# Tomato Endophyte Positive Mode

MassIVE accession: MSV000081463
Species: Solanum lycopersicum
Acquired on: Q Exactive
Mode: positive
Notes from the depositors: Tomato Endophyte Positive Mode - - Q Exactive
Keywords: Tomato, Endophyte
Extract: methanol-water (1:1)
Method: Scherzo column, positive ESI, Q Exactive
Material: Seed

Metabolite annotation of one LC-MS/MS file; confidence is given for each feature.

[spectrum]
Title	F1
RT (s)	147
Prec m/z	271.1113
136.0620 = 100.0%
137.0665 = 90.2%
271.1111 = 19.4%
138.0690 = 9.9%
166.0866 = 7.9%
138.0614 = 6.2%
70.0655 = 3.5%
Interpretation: No annotation.

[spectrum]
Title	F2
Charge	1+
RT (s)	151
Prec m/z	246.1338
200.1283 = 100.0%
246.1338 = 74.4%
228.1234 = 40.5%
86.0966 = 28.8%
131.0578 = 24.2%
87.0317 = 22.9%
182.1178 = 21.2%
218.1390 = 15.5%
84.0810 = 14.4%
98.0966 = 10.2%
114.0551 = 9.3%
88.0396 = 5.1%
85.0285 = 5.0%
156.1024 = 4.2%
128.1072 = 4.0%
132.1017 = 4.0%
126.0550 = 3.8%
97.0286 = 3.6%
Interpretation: Composition C11H20NO5+; not identified further. Likely class: Carboxylic acids and derivatives.
Peak formulas, by exact mass: 84.0810 = C5H10N+ | 85.0285 = C4H5O2+ | 86.0966 = C5H12N+ | 88.0396 = C3H6NO2+ | 98.0966 = C6H12N+ | 114.0551 = C5H8NO2+ | 128.1072 = C7H14NO+ | 132.1017 = C6H14NO2+ | 156.1024 = C8H14NO2+ (C3H6O3 lost) | 182.1178 = C10H16NO2+ (CH2O2 + H2O lost) | 200.1283 = C10H18NO3+ (CH2O2 lost) | 218.1390 = C10H20NO4+ (CO lost) | 228.1234 = C11H18NO4+ (H2O lost) | 246.1338 = C11H20NO5+ precursor

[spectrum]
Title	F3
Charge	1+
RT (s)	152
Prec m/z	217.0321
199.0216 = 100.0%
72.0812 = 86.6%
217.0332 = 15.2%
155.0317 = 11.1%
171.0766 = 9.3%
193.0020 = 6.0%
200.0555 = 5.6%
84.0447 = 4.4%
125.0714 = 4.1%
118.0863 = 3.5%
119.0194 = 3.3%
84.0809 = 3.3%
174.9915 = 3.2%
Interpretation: C6H10NaO7+; most likely C6H10O7 as [M+Na]+. No structure assigned.
Structure candidates for C6H10O7 [M+Na]+, most likely first: 2,3,4,5-tetrahydroxy-6-oxohexanoic acid, O=CC(O)C(O)C(O)C(O)C(=O)O 0.26 | Glucuronic acid, O=C(O)C1OC(O)C(O)C(O)C1O 0.08 | 2,3,4-trihydroxy-5-(hydroxymethyl)oxolane-2-carboxylic acid, O=C(O)C1(O)OC(CO)C(O)C1O 0.06 | beta-fructuronic acid, O=C(O)C1OC(O)(CO)C(O)C1O 0.04 | not listed 0.56
Peak formulas, by exact mass: 155.0317 = C5H8NaO4+ (CH2O3 lost) | 199.0216 = C6H8NaO6+ (H2O lost) | 217.0332 = C6H10NaO7+ precursor

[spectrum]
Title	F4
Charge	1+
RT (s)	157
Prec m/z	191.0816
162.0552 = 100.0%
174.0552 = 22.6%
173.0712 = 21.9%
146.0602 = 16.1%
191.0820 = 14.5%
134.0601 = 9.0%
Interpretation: C10H11N2O2+; most likely C10H10N2O2 as [M+H]+. No structure assigned.
Peak formulas, by exact mass: 134.0601 = C8H8NO+ (C2H3NO lost) | 146.0602 = C9H8NO+ (CH3NO lost) | 162.0552 = C9H8NO2+ (CH3N lost) | 173.0712 = C10H9N2O+ (H2O lost) | 174.0552 = C10H8NO2+ (NH3 lost) | 191.0820 = C10H11N2O2+ precursor

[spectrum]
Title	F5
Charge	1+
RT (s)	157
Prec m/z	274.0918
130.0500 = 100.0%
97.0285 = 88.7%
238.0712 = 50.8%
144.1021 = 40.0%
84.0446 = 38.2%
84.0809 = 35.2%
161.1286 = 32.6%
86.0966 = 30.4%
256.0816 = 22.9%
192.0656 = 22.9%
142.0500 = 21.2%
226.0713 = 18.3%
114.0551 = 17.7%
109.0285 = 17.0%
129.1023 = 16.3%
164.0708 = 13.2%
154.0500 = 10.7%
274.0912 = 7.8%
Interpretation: Composition C11H16NO7+; not identified further. Likely class: Carboxylic acids and derivatives.
Structure candidates for C11H17NO8 [M+H-H2O]+, most likely first: N-Fructosyl pyroglutamate, O=C(O)C1CCC(=O)N1CC1(O)OC(CO)C(O)C1O 0.12 | O=C(O)C1CCC(=O)N1CC1(O)OCC(O)C(O)C1O 0.07 | O=C(CN1C(=O)CCC1C(=O)O)C(O)C(O)C(O)CO 0.04 | not listed 0.77
Peak formulas, by exact mass: 84.0446 = C4H6NO+ | 84.0809 = C5H10N+ | 86.0966 = C5H12N+ | 97.0285 = C5H5O2+ | 109.0285 = C6H5O2+ | 114.0551 = C5H8NO2+ | 130.0500 = C5H8NO3+ | 142.0500 = C6H8NO3+ | 144.1021 = C7H14NO2+ | 154.0500 = C7H8NO3+ | 164.0708 = C9H10NO2+ | 192.0656 = C10H10NO3+ (CH6O4 lost) | 226.0713 = C10H12NO5+ (CH4O2 lost) | 238.0712 = C11H12NO5+ (2 H2O lost) | 256.0816 = C11H14NO6+ (H2O lost) | 274.0912 = C11H16NO7+ precursor
